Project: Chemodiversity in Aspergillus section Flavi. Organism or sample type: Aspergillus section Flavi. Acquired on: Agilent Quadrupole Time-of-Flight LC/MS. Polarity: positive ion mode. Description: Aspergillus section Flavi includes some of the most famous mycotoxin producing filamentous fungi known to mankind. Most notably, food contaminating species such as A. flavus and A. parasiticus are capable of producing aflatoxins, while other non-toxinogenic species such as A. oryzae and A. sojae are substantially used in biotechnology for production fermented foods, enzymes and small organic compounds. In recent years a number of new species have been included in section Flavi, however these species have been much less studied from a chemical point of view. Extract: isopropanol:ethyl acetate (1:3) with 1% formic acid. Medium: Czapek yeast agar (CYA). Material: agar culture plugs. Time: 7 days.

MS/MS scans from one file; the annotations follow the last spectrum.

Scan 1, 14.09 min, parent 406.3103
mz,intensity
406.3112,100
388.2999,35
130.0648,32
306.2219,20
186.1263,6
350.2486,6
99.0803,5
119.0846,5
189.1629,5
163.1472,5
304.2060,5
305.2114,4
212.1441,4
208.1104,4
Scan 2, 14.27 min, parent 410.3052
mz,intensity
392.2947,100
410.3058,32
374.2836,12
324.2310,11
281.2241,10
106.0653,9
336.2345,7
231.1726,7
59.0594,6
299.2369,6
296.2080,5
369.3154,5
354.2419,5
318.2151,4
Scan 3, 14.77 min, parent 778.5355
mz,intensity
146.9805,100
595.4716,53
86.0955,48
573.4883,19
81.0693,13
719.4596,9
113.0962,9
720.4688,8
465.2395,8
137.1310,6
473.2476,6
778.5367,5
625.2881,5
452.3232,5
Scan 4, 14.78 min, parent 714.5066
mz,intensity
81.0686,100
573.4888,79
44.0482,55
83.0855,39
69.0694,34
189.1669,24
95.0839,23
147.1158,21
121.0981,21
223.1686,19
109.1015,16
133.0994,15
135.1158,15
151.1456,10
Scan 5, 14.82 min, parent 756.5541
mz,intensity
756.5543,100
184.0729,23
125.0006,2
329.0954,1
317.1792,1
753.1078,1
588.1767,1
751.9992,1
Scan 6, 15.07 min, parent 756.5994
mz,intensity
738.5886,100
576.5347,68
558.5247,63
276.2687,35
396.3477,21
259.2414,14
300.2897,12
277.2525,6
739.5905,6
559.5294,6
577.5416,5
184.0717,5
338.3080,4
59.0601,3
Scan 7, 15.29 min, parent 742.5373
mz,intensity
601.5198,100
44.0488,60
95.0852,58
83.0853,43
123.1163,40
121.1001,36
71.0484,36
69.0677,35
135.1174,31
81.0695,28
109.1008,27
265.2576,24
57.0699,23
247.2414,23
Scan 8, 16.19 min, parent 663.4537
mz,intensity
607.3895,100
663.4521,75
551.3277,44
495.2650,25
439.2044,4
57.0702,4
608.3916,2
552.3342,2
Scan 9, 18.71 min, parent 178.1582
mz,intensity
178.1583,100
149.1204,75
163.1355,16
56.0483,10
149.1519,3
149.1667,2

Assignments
1 (406.3103): Likely formula C28H39NO ([M+H]+, ion C28H40NO+).
Peak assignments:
- m/z 99.0803 C6H11O+
- m/z 119.0846 C9H11+
- m/z 130.0648 C9H8N+
- m/z 163.1472 C12H19+
- m/z 186.1263 C13H16N+
- m/z 189.1629 C14H21+
- m/z 208.1104 C15H14N+
- m/z 212.1441 C15H18N+
- m/z 304.2060 C22H26N+
- m/z 306.2219 C22H28N+
- m/z 350.2486 C24H32NO+
- m/z 388.2999 C28H38N+
- m/z 406.3112 precursor
Possible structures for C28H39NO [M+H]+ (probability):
- Nominine, C=C1CCC2(C)C(C)CCC(O)C2(CCC=C(C)C)C1Cc1c[nH]c2ccccc12 0.32
- CC(C)=CCCC1(C)C2=C(CCC1O)C(C)(Cc1c[nH]c3ccccc13)C(C)CC2 0.07
- Emeniveol, C=C1C(Cc2c[nH]c3ccccc23)CCC2C1(C)CCC(O)C2(C)CCC=C(C)C 0.03
- something else 0.58
2 (410.3052): Ion formula C27H40NO2+; adduct and structure open.
Peak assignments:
- m/z 106.0653 C7H8N+
- m/z 231.1726 C16H23O+
- m/z 281.2241 C21H29+
- m/z 299.2369 C21H31O+
- m/z 324.2310 C22H30NO+
- m/z 354.2419 C23H32NO2+
- m/z 374.2836 C27H36N+
- m/z 392.2947 C27H38NO+
- m/z 410.3058 precursor
3 (778.5355): Likely formula C42H78NO8P ([M+Na]+, ion C42H78NNaO8P+). Class: Glycerophospholipids.
Peak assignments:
- m/z 81.0693 C6H9+
- m/z 86.0955 C5H12N+
- m/z 113.0962 C7H13O+
- m/z 146.9805 C2H5NaO4P+
- m/z 465.2395 C23H39NaO6P+
- m/z 719.4596 C39H69NaO8P+
- m/z 778.5367 precursor
4 (714.5066): Lipid: PE 34:3 (C39H72NO8P, [M+H]+). Sum composition; the individual chains are not resolved.
Peak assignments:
- m/z 44.0482 C2H6N+
- m/z 69.0694 C5H9+
- m/z 81.0686 C6H9+
- m/z 83.0855 C6H11+
- m/z 109.1015 C8H13+
- m/z 135.1158 C10H15+
- m/z 147.1158 C11H15+
- m/z 223.1686 C14H23O2+
- m/z 573.4888 C37H65O4+
5 (756.5541): phosphatidylcholine; PC 34:3; C42H78NO8P; [M+H]+.
Peak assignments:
- m/z 125.0006 C2H6O4P+
- m/z 184.0729 C5H15NO4P+
- m/z 756.5543 precursor
6 (756.5994): Likely formula C43H81NO9 ([M+H]+, ion C43H82NO9+). Class: Sphingolipids.
Peak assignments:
- m/z 259.2414 C19H31+
- m/z 276.2687 C19H34N+
- m/z 277.2525 C19H33O+
- m/z 300.2897 C18H38NO2+
- m/z 396.3477 C24H46NO3+
- m/z 558.5247 C37H68NO2+
- m/z 576.5347 C37H70NO3+
- m/z 738.5886 C43H80NO8+
7 (742.5373): Ion formula C41H77NO8P+; adduct and structure open. Class: Glycerophospholipids.
Peak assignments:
- m/z 44.0488 C2H6N+
- m/z 57.0699 C4H9+
- m/z 71.0484 C4H7O+
- m/z 81.0695 C6H9+
- m/z 83.0853 C6H11+
- m/z 95.0852 C7H11+
- m/z 109.1008 C8H13+
- m/z 121.1001 C9H13+
- m/z 123.1163 C9H15+
- m/z 135.1174 C10H15+
- m/z 247.2414 C18H31+
- m/z 601.5198 C39H69O4+
8 (663.4537): Tentative: Tris(2,4-di-tert-butylphenyl)phosphate (C42H63O4P, [M+H]+), c1(C(C)(C)C)ccc(OP(=O)(Oc2ccc(C(C)(C)C)cc2C(C)(C)C)Oc2ccc(C(C)(C)C)cc2C(C)(C)C)c(C(C)(C)C)c1, or a close isomer. Compound class: Organic phosphoric acids and derivatives.
Peak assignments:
- m/z 439.2044 C26H32O4P+
- m/z 495.2650 C30H40O4P+
- m/z 551.3277 C34H48O4P+
- m/z 607.3895 C38H56O4P+
- m/z 663.4521 precursor
9 (178.1582): Likely formula C12H19N ([M+H]+, ion C12H20N+).
Peak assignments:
- m/z 56.0483 C3H6N+
- m/z 178.1583 precursor
Possible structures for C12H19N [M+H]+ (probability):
- 4-methyl-2,6-dipropylpyridine, CCCc1cc(C)cc(CCC)n1 0.37
- 2,3,4,6-tetramethyl-5-propylpyridine, CCCc1c(C)nc(C)c(C)c1C 0.04
- 2,3,5,6-tetramethyl-4-propylpyridine, CCCc1c(C)c(C)nc(C)c1C 0.03
- 2-methyl-3-propan-2-yl-6-propylpyridine, CCCc1ccc(C(C)C)c(C)n1 0.03
- something else 0.53
